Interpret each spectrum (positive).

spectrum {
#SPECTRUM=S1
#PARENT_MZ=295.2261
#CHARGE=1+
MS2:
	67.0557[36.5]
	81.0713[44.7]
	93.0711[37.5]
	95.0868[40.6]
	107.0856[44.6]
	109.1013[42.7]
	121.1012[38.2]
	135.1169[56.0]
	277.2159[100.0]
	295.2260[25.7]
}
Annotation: Composition C18H31O3+; not identified further. (p = 1.00). Eluted at 264 s.
Peak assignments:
107.0856 = C8H11+
109.1013 = C8H13+
121.1012 = C9H13+
135.1169 = C10H15+
277.2159 = C18H29O2+ (H2O lost)
295.2260 = precursor

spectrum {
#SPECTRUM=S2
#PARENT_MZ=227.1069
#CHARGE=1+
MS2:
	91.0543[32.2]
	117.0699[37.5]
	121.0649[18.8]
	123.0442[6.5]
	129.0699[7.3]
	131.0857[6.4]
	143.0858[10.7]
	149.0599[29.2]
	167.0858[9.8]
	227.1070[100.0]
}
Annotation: Composition C15H15O2+; not identified further. (p = 1.00). Eluted at 265 s.
Peak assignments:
91.0543 = C7H7+
117.0699 = C9H9+
121.0649 = C8H9O+
123.0442 = C7H7O2+
129.0699 = C10H9+ (C5H6O2 lost)
131.0857 = C10H11+ (C5H4O2 lost)
143.0858 = C11H11+ (C4H4O2 lost)
149.0599 = C9H9O2+ (C6H6 lost)
167.0858 = C13H11+ (C2H4O2 lost)
227.1070 = precursor

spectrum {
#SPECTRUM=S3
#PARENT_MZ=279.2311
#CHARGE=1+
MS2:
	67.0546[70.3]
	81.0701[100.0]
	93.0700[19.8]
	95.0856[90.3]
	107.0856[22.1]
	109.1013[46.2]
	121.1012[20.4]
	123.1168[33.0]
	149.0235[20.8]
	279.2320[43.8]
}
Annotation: Composition C18H31O2+; not identified further. Likely class: Fatty Acyls. (p = 1.00). Eluted at 268 s.
Peak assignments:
67.0546 = C5H7+
81.0701 = C6H9+
93.0700 = C7H9+
95.0856 = C7H11+
107.0856 = C8H11+
109.1013 = C8H13+
121.1012 = C9H13+
123.1168 = C9H15+
279.2320 = precursor

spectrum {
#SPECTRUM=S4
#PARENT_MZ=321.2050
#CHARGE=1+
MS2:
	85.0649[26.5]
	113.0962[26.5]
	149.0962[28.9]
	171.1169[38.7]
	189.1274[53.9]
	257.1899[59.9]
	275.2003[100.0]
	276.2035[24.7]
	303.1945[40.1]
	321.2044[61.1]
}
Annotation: Composition C19H29O4+; not identified further. (p = 1.00). Eluted at 268 s.
Peak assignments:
85.0649 = C5H9O+
113.0962 = C7H13O+
149.0962 = C10H13O+
171.1169 = C13H15+
189.1274 = C13H17O+
257.1899 = C18H25O+ (CH2O2 + H2O lost)
275.2003 = C18H27O2+ (CH2O2 lost)
303.1945 = C19H27O3+ (H2O lost)
321.2044 = precursor

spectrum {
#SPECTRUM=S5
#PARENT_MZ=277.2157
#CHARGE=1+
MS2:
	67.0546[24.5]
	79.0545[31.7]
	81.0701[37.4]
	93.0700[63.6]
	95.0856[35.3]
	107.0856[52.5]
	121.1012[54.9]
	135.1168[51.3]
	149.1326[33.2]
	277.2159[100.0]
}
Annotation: Composition C18H29O2+; not identified further. (p = 1.00). Eluted at 274 s.
Peak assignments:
67.0546 = C5H7+
79.0545 = C6H7+
81.0701 = C6H9+
93.0700 = C7H9+
95.0856 = C7H11+
107.0856 = C8H11+
121.1012 = C9H13+
135.1168 = C10H15+
149.1326 = C11H17+
277.2159 = precursor

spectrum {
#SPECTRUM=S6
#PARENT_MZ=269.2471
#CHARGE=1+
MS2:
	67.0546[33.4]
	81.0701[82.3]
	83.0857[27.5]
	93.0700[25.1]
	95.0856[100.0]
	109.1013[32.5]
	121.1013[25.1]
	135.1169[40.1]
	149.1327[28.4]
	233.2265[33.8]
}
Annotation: Composition C17H33O2+; not identified further. (p = 1.00). Eluted at 278 s.
Peak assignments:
67.0546 = C5H7+
81.0701 = C6H9+
83.0857 = C6H11+
93.0700 = C7H9+
95.0856 = C7H11+
109.1013 = C8H13+
121.1013 = C9H13+
135.1169 = C10H15+
233.2265 = C17H29+ (2 H2O lost)

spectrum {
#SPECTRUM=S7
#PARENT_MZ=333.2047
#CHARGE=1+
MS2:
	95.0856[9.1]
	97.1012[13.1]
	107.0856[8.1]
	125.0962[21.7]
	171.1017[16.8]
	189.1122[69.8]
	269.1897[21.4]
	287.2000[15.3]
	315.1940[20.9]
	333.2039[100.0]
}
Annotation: Composition C20H29O4+; not identified further. (p = 0.98). Eluted at 278 s.
Peak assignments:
95.0856 = C7H11+
97.1012 = C7H13+
107.0856 = C8H11+
125.0962 = C8H13O+
171.1017 = C9H15O3+
189.1122 = C9H17O4+
269.1897 = C19H25O+ (CH2O2 + H2O lost)
287.2000 = C19H27O2+ (CH2O2 lost)
315.1940 = C20H27O3+ (H2O lost)
333.2039 = precursor

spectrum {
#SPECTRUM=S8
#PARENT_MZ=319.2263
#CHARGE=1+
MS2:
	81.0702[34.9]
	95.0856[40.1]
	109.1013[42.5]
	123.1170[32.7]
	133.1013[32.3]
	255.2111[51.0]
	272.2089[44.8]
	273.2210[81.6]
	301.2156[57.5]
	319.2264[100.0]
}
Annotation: Composition C20H31O3+; not identified further. Likely class: Prenol lipids. (p = 1.00). Eluted at 279 s.
Peak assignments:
81.0702 = C6H9+
95.0856 = C7H11+
109.1013 = C8H13+
123.1170 = C9H15+
133.1013 = C10H13+
255.2111 = C19H27+ (CH2O2 + H2O lost)
273.2210 = C19H29O+ (CH2O2 lost)
301.2156 = C20H29O2+ (H2O lost)
319.2264 = precursor

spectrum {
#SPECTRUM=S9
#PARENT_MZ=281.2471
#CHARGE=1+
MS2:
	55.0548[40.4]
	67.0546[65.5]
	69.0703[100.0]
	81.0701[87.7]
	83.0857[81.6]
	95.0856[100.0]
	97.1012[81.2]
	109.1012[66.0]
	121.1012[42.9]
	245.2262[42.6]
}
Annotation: Composition C18H33O2+; not identified further. Likely class: Fatty Acyls. (p = 1.00). Eluted at 280 s.
Peak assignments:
55.0548 = C4H7+
67.0546 = C5H7+
69.0703 = C5H9+
81.0701 = C6H9+
83.0857 = C6H11+
95.0856 = C7H11+
97.1012 = C7H13+
109.1012 = C8H13+
121.1012 = C9H13+
245.2262 = C18H29+ (2 H2O lost)

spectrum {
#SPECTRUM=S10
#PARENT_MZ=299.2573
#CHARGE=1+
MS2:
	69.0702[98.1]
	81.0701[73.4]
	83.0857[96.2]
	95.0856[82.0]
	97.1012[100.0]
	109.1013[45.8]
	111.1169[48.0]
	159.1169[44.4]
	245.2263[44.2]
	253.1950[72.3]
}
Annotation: Composition C18H35O3+; not identified further. (p = 1.00). Eluted at 282 s.
Peak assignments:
69.0702 = C5H9+
81.0701 = C6H9+
83.0857 = C6H11+
95.0856 = C7H11+
97.1012 = C7H13+
109.1013 = C8H13+
111.1169 = C8H15+
159.1169 = C12H15+
245.2263 = C18H29+ (3 H2O lost)

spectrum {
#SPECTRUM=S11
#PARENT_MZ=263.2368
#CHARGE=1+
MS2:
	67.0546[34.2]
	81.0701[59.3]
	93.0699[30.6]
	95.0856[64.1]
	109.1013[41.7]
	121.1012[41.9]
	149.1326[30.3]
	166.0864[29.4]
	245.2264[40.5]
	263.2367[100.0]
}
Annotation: Composition C18H31O+; not identified further. (p = 1.00). Eluted at 282 s.
Peak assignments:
67.0546 = C5H7+
81.0701 = C6H9+
93.0699 = C7H9+
95.0856 = C7H11+
109.1013 = C8H13+
121.1012 = C9H13+
149.1326 = C11H17+
245.2264 = C18H29+ (H2O lost)
263.2367 = precursor

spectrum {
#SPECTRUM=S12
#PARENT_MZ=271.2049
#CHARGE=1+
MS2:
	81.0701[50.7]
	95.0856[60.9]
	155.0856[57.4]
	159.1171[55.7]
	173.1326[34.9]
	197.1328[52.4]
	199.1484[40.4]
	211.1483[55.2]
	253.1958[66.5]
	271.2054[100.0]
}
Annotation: Composition C19H27O+; not identified further. Likely class: Steroids and steroid derivatives. (p = 1.00). Eluted at 282 s.
Peak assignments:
81.0701 = C6H9+
95.0856 = C7H11+
155.0856 = C12H11+
159.1171 = C12H15+
173.1326 = C13H17+ (C6H10O lost)
197.1328 = C15H17+ (C4H10O lost)
199.1484 = C15H19+ (C4H8O lost)
211.1483 = C16H19+ (C3H8O lost)
253.1958 = C19H25+ (H2O lost)
271.2054 = precursor

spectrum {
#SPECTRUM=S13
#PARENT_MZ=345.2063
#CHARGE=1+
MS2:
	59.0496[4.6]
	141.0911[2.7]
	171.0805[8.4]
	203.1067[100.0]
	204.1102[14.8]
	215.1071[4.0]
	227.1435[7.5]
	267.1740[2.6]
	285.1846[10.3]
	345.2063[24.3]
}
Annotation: Ion C21H29O4+, likely [M+H]+ of C21H28O4; structure open. Likely class: Prenol lipids. (p = 0.96). Eluted at 284 s.
Structure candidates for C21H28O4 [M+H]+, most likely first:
Methyl 15-hydroxy-7-oxodehydroabietate, COC(=O)C1(C)CCCC2(C)c3ccc(C(C)(C)O)cc3C(=O)CC12: 38%
COC(=O)C1(C)CCCC2(C)c3cc(OC)c(C(C)=O)cc3CCC12: 27%
COC(=O)C1(C)CCCC2(C)c3cc(O)c(C(C)C)cc3C(=O)CC12: 5%
other: 30%
Peak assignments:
59.0496 = C3H7O+
171.0805 = C12H11O+
203.1067 = C13H15O2+
227.1435 = C16H19O+
285.1846 = C19H25O2+ (C2H4O2 lost)
345.2063 = precursor

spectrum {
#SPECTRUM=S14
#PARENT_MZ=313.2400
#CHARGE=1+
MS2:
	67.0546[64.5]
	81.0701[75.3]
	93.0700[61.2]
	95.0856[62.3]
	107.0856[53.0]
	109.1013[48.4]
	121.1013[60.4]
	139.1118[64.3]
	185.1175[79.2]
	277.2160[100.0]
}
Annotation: Composition C18H33O4+; not identified further. (p = 1.00). Eluted at 284 s.
Peak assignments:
67.0546 = C5H7+
81.0701 = C6H9+
93.0700 = C7H9+
95.0856 = C7H11+
107.0856 = C8H11+
109.1013 = C8H13+
121.1013 = C9H13+
139.1118 = C9H15O+
185.1175 = C10H17O3+
277.2160 = C18H29O2+ (2 H2O lost)

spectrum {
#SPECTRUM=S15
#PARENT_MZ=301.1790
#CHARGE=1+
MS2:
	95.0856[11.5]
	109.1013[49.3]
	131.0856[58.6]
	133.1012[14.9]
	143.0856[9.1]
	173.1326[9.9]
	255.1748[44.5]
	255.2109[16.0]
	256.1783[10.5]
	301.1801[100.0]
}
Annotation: Ion C19H25O3+, likely [M+H]+ of C19H24O3; structure open. Likely class: Prenol lipids. (p = 0.96). Eluted at 285 s.
Structure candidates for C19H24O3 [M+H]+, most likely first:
Angustanoic acid G, CC(=O)c1ccc2c(c1)CCC1C(C)(C(=O)O)CCCC21C: 49%
other: 51%
Peak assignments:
95.0856 = C7H11+
109.1013 = C8H13+
131.0856 = C10H11+
133.1012 = C10H13+
143.0856 = C11H11+
173.1326 = C13H17+
255.1748 = C18H23O+ (CH2O2 lost)
301.1801 = precursor

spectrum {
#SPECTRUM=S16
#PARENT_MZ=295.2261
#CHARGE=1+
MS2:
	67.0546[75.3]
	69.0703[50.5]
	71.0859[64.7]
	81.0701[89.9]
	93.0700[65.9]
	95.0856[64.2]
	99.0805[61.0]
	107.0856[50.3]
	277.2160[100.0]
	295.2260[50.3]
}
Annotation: Composition C18H31O3+; not identified further. (p = 1.00). Eluted at 288 s.
Peak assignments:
67.0546 = C5H7+
69.0703 = C5H9+
71.0859 = C5H11+
81.0701 = C6H9+
93.0700 = C7H9+
95.0856 = C7H11+
99.0805 = C6H11O+
107.0856 = C8H11+
277.2160 = C18H29O2+ (H2O lost)
295.2260 = precursor

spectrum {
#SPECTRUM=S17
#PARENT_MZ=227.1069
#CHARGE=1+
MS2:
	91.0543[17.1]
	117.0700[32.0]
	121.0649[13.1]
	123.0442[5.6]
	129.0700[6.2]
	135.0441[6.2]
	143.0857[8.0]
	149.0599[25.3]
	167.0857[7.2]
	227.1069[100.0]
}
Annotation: Composition C15H15O2+; not identified further. Likely class: Stilbenes. (p = 1.00). Eluted at 288 s.
Peak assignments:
91.0543 = C7H7+
117.0700 = C9H9+
121.0649 = C8H9O+
123.0442 = C7H7O2+
129.0700 = C10H9+ (C5H6O2 lost)
135.0441 = C8H7O2+ (C7H8 lost)
143.0857 = C11H11+ (C4H4O2 lost)
149.0599 = C9H9O2+ (C6H6 lost)
167.0857 = C13H11+ (C2H4O2 lost)
227.1069 = precursor

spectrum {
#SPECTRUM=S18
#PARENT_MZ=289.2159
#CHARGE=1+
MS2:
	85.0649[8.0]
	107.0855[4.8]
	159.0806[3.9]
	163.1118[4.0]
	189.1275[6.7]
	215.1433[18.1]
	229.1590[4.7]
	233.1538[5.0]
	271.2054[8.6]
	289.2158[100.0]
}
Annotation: Composition C19H29O2+; not identified further. (p = 1.00). Eluted at 289 s.
Peak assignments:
85.0649 = C5H9O+
107.0855 = C8H11+
159.0806 = C11H11O+
163.1118 = C11H15O+
189.1275 = C13H17O+
215.1433 = C15H19O+ (C4H10O lost)
229.1590 = C16H21O+ (C3H8O lost)
233.1538 = C15H21O2+ (C4H8 lost)
271.2054 = C19H27O+ (H2O lost)
289.2158 = precursor

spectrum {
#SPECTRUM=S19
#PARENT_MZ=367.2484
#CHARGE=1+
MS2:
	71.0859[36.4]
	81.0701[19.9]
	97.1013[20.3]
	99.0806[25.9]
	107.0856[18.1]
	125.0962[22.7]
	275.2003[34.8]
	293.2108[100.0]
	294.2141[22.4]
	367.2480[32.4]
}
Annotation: Composition C21H35O5+; not identified further. (p = 0.96). Eluted at 292 s.
Peak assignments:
71.0859 = C5H11+
81.0701 = C6H9+
97.1013 = C7H13+
99.0806 = C6H11O+
107.0856 = C8H11+
125.0962 = C8H13O+
275.2003 = C18H27O2+ (C3H8O3 lost)
293.2108 = C18H29O3+ (C3H6O2 lost)
367.2480 = precursor

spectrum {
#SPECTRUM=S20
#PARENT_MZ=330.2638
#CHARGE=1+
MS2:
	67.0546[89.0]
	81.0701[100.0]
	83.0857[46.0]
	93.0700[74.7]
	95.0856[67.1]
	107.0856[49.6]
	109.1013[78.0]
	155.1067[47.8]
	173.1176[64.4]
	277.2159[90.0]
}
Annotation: Ion C18H36NO4+, likely [M+NH4]+ of C18H32O4; structure open. (p = 0.99). Eluted at 294 s.
Peak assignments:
67.0546 = C5H7+
81.0701 = C6H9+
83.0857 = C6H11+
93.0700 = C7H9+
95.0856 = C7H11+
107.0856 = C8H11+
109.1013 = C8H13+
155.1067 = C9H15O2+
173.1176 = C9H17O3+
277.2159 = C18H29O2+ (2 H2O + NH3 lost)

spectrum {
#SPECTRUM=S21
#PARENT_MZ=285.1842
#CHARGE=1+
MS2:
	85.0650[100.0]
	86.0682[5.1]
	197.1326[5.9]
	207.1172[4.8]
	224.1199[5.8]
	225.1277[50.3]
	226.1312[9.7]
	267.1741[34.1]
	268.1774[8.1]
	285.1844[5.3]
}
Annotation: Composition C19H25O2+; not identified further. (p = 1.00). Eluted at 299 s.
Peak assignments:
85.0650 = C5H9O+
197.1326 = C15H17+ (C4H8O2 lost)
207.1172 = C16H15+ (C3H10O2 lost)
225.1277 = C16H17O+ (C3H8O lost)
267.1741 = C19H23O+ (H2O lost)
285.1844 = precursor

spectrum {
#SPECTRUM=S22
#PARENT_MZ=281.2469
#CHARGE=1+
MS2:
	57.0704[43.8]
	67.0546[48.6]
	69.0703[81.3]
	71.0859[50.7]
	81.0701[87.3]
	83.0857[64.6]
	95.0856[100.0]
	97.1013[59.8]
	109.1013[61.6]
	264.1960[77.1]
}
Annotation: Composition C18H33O2+; not identified further. Likely class: Fatty Acyls. (p = 1.00). Eluted at 301 s.
Peak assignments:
57.0704 = C4H9+
67.0546 = C5H7+
69.0703 = C5H9+
71.0859 = C5H11+
81.0701 = C6H9+
83.0857 = C6H11+
95.0856 = C7H11+
97.1013 = C7H13+
109.1013 = C8H13+

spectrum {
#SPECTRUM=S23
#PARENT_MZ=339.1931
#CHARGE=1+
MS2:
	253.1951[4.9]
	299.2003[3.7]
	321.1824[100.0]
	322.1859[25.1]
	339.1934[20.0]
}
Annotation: Ion C20H28NaO3+, likely [M+Na]+ of C20H28O3; structure open. (p = 0.92). Eluted at 302 s.
Structure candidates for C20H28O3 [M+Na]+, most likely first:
CC(C)(O)c1ccc2c(c1)CCC1C(C)(C(=O)O)CCCC21C: 47%
CC(C)c1ccc2c(c1)C(O)CC1C(C)(C(=O)O)CCCC21C: 10%
other: 43%
Peak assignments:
253.1951 = C19H25+ (CH3NaO3 lost)
321.1824 = C20H26NaO2+ (H2O lost)
339.1934 = precursor

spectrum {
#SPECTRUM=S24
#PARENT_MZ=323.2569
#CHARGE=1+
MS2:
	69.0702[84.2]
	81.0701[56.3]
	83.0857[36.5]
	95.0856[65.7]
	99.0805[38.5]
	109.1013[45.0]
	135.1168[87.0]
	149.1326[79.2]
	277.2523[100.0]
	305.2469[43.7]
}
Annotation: Ion C20H35O3+, likely [M+H]+ of C20H34O3; structure open. Likely class: Prenol lipids. (p = 0.87). Eluted at 303 s.
Structure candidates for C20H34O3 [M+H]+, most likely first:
Imbricatolic Acid, C=C1CCC2C(C)(C(=O)O)CCCC2(C)C1CCC(C)CCO: 13%
other: 87%
Peak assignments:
69.0702 = C5H9+
81.0701 = C6H9+
83.0857 = C6H11+
95.0856 = C7H11+
99.0805 = C6H11O+
109.1013 = C8H13+
135.1168 = C10H15+
149.1326 = C11H17+
277.2523 = C19H33O+ (CH2O2 lost)
305.2469 = C20H33O2+ (H2O lost)

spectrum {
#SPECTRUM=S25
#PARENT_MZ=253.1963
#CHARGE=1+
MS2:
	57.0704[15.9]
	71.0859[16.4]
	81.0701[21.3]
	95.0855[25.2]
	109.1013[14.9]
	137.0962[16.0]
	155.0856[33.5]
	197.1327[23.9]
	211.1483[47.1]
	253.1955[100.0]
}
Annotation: Composition C19H25+; not identified further. (p = 1.00). Eluted at 303 s.
Peak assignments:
57.0704 = C4H9+
71.0859 = C5H11+
81.0701 = C6H9+
95.0855 = C7H11+
109.1013 = C8H13+
155.0856 = C12H11+ (C7H14 lost)
197.1327 = C15H17+ (C4H8 lost)
211.1483 = C16H19+ (C3H6 lost)
253.1955 = precursor

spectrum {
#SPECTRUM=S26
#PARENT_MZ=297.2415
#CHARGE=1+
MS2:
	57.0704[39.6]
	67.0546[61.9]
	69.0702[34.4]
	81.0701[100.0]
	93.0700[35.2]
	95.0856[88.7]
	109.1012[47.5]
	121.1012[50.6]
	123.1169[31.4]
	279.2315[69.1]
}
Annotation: Composition C18H33O3+; not identified further. (p = 1.00). Eluted at 305 s.
Peak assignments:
57.0704 = C4H9+
67.0546 = C5H7+
69.0702 = C5H9+
81.0701 = C6H9+
93.0700 = C7H9+
95.0856 = C7H11+
109.1012 = C8H13+
121.1012 = C9H13+
123.1169 = C9H15+
279.2315 = C18H31O2+ (H2O lost)

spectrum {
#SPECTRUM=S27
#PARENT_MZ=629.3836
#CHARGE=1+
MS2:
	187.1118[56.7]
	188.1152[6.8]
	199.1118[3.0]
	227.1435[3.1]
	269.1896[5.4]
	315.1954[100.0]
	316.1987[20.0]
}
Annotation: Composition C40H53O6+; not identified further. Likely class: Prenol lipids. (p = 0.96). Eluted at 306 s.
Peak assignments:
187.1118 = C13H15O+
269.1896 = C19H25O+
315.1954 = C20H27O3+

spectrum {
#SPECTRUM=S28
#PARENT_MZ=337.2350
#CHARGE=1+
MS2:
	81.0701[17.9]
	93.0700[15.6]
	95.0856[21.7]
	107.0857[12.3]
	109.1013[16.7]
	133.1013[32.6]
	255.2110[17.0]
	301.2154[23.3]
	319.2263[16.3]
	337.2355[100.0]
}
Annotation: Composition C20H33O4+; not identified further. (p = 1.00). Eluted at 308 s.
Peak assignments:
81.0701 = C6H9+
93.0700 = C7H9+
95.0856 = C7H11+
107.0857 = C8H11+
109.1013 = C8H13+
133.1013 = C10H13+
255.2110 = C19H27+ (CH6O4 lost)
301.2154 = C20H29O2+ (2 H2O lost)
319.2263 = C20H31O3+ (H2O lost)
337.2355 = precursor

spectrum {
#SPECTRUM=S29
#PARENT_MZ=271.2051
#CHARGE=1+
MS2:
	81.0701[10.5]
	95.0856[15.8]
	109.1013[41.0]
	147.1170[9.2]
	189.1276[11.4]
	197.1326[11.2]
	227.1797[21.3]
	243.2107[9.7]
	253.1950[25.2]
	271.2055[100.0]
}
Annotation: Composition C19H27O+; not identified further. (p = 1.00). Eluted at 308 s.
Peak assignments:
81.0701 = C6H9+
95.0856 = C7H11+
109.1013 = C8H13+
147.1170 = C11H15+
189.1276 = C13H17O+ (C6H10 lost)
197.1326 = C15H17+ (C4H10O lost)
227.1797 = C17H23+ (C2H4O lost)
243.2107 = C18H27+ (CO lost)
253.1950 = C19H25+ (H2O lost)
271.2055 = precursor

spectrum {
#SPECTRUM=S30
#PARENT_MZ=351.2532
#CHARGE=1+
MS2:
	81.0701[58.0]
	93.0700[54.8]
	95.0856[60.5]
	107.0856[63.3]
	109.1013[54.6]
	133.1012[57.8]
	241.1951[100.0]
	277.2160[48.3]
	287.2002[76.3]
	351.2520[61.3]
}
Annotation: Ion C21H35O4+, likely [M+H]+ of C21H34O4; structure open. (p = 0.95). Eluted at 309 s.
Peak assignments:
81.0701 = C6H9+
93.0700 = C7H9+
95.0856 = C7H11+
107.0856 = C8H11+
109.1013 = C8H13+
133.1012 = C10H13+
241.1951 = C18H25+
277.2160 = C18H29O2+ (C3H6O2 lost)
287.2002 = C19H27O2+ (C2H8O2 lost)
351.2520 = precursor

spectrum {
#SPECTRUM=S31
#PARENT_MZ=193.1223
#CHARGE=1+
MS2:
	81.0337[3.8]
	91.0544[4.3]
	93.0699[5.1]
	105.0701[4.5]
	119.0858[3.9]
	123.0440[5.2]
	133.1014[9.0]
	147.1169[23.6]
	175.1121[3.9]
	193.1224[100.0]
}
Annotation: Composition C12H17O2+; not identified further. (p = 1.00). Eluted at 309 s.
Peak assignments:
81.0337 = C5H5O+
91.0544 = C7H7+
93.0699 = C7H9+
105.0701 = C8H9+ (C4H8O2 lost)
119.0858 = C9H11+ (C3H6O2 lost)
123.0440 = C7H7O2+ (C5H10 lost)
133.1014 = C10H13+ (C2H4O2 lost)
147.1169 = C11H15+ (CH2O2 lost)
175.1121 = C12H15O+ (H2O lost)
193.1224 = precursor

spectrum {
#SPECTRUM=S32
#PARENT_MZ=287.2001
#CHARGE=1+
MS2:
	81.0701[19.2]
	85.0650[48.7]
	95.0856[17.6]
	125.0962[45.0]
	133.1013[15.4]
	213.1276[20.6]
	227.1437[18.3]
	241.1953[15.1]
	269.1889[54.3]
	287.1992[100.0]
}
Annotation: Composition C19H27O2+; not identified further. (p = 1.00) Co-elutes with S30, which gives this ion as a fragment: possibly formed in the source. Eluted at 310 s.
Peak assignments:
81.0701 = C6H9+
85.0650 = C5H9O+
95.0856 = C7H11+
125.0962 = C8H13O+
133.1013 = C10H13+
213.1276 = C15H17O+ (C4H10O lost)
227.1437 = C16H19O+ (C3H8O lost)
241.1953 = C18H25+ (CH2O2 lost)
269.1889 = C19H25O+ (H2O lost)
287.1992 = precursor

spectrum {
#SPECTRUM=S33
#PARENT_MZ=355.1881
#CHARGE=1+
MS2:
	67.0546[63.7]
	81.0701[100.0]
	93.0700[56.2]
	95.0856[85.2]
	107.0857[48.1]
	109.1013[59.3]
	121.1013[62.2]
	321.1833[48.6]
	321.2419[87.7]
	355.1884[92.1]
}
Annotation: Ion C20H28NaO4+, likely [M+Na]+ of C20H28O4; structure open. (p = 0.97). Eluted at 310 s.
Peak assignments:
67.0546 = C5H7+
81.0701 = C6H9+
93.0700 = C7H9+
95.0856 = C7H11+
107.0857 = C8H11+
109.1013 = C8H13+
121.1013 = C9H13+
355.1884 = precursor

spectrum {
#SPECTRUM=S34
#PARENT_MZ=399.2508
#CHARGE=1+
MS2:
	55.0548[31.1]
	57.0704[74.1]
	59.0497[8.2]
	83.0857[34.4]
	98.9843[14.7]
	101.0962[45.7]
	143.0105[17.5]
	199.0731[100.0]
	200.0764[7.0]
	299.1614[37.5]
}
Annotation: C18H39O7P, seen as [M+H]+; assigned to Tri(butoxyethyl)phosphate, CCCCOCCOP(=O)(OCCOCCCC)OCCOCCCC. Likely class: Organic phosphoric acids and derivatives. (p = 0.96). Eluted at 317 s.
Structure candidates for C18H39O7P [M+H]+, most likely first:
Tri(butoxyethyl)phosphate, CCCCOCCOP(=O)(OCCOCCCC)OCCOCCCC: 96%
other: 4%
Peak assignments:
55.0548 = C4H7+
57.0704 = C4H9+ (*CCCC)
59.0497 = C3H7O+
83.0857 = C6H11+
98.9843 = H4O4P+
101.0962 = C6H13O+ (*CCOCCCC)
143.0105 = C2H8O5P+
199.0731 = C6H16O5P+
299.1614 = C12H28O6P+ (*OP(=O)(OCCOCCCC)OCCOCCCC)

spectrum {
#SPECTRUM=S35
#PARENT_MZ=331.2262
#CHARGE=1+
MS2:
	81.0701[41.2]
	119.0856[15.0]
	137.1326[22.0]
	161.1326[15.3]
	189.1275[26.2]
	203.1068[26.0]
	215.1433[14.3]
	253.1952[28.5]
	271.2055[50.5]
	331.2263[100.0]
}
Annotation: Composition C21H31O3+; not identified further. Likely class: Prenol lipids. (p = 1.00). Eluted at 322 s.
Peak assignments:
81.0701 = C6H9+
119.0856 = C9H11+
137.1326 = C10H17+
161.1326 = C12H17+
189.1275 = C13H17O+
203.1068 = C13H15O2+
215.1433 = C15H19O+
253.1952 = C19H25+ (C2H6O3 lost)
271.2055 = C19H27O+ (C2H4O2 lost)
331.2263 = precursor

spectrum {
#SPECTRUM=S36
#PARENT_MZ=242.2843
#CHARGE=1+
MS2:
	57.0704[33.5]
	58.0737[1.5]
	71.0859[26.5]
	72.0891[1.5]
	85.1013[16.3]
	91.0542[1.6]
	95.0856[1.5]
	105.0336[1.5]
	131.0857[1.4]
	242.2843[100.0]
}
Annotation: Composition C16H36N+; not identified further. Likely class: Organonitrogen compounds. (p = 1.00). Eluted at 325 s.
Peak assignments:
57.0704 = C4H9+
71.0859 = C5H11+
85.1013 = C6H13+
242.2843 = precursor

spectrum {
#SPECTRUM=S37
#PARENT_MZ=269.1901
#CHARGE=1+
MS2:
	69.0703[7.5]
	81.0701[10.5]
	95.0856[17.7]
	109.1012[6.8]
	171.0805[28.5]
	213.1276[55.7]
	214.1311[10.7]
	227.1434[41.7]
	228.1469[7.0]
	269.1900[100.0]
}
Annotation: Composition C19H25O+; not identified further. (p = 1.00). Eluted at 327 s.
Peak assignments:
69.0703 = C5H9+
81.0701 = C6H9+
95.0856 = C7H11+
109.1012 = C8H13+
171.0805 = C12H11O+ (C7H14 lost)
213.1276 = C15H17O+ (C4H8 lost)
227.1434 = C16H19O+ (C3H6 lost)
269.1900 = precursor

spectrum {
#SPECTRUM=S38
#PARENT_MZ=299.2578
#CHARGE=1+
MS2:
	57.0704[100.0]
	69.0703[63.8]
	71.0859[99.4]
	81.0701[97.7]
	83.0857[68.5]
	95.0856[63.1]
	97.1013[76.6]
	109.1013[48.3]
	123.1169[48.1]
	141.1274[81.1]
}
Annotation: Ion C18H35O3+, likely [M+H]+ of C18H34O3; structure open. Likely class: Fatty Acyls. (p = 0.83). Eluted at 327 s.
Structure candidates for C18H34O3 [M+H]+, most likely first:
9-Oxooctadecanoic acid, CCCCCCCCCC(=O)CCCCCCCC(=O)O: 46%
10-Oxooctadecanoic acid, CCCCCCCCC(=O)CCCCCCCCC(=O)O: 5%
FA 18:1+1O, CCCCCCCCC1OC1CCCCCCCC(=O)O: 4%
other: 45%
Peak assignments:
57.0704 = C4H9+
69.0703 = C5H9+
71.0859 = C5H11+
81.0701 = C6H9+
83.0857 = C6H11+
95.0856 = C7H11+
97.1013 = C7H13+
109.1013 = C8H13+
123.1169 = C9H15+
141.1274 = C9H17O+

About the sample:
Acquired on: Q Exactive
Material: bedding
Run type: medium control
Title: ONR RatStudy
MassIVE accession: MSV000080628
